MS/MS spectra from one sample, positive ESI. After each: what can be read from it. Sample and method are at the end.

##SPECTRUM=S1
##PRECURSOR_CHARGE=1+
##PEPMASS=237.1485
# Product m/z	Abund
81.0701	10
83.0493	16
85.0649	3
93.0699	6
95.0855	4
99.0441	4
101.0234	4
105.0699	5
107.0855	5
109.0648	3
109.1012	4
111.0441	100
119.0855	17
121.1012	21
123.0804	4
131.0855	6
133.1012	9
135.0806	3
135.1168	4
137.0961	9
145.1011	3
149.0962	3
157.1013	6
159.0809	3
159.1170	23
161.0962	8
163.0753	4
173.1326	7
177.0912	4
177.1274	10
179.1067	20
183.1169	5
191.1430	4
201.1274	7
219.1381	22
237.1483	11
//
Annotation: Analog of 7-methylidene-10-oxo-4-propan-2-ylundec-5-enoic acid (C=C(C=CC(CCC(=O)O)C(C)C)CCC(C)=O); mass difference -16.0313, -CH4. That gives C14H20O3 ([M+H]+). The link is tentative. Elutes at 7.1 min.

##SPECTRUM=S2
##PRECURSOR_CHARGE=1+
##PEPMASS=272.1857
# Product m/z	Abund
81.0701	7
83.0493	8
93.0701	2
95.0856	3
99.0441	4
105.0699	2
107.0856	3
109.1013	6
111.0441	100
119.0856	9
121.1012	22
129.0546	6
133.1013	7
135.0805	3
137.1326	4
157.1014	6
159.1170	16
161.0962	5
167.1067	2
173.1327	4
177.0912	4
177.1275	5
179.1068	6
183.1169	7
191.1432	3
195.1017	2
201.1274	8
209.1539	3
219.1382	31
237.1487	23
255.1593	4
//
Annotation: The ion is C14H26NO4+. Elutes at 7.1 min.

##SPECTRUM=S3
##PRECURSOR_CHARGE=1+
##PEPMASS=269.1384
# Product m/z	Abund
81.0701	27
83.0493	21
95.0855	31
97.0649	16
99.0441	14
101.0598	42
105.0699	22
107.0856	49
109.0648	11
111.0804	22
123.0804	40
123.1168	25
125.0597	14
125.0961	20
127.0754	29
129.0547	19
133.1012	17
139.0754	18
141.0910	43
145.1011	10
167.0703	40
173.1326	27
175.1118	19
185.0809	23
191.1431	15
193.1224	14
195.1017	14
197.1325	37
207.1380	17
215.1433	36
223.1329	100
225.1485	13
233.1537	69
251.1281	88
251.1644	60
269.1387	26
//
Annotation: The ion is C14H21O5+. Elutes at 7.1 min.

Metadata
Source given for the study: environmental samples
Mass spectrometer: Q Exactive
Study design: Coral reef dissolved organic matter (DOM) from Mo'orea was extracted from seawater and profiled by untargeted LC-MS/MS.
Method: Q Exactive LC-MS/MS, PPL extract
Material: seawater DOM (PPL extract)
Setting: coral reef, Mo'orea
Dataset: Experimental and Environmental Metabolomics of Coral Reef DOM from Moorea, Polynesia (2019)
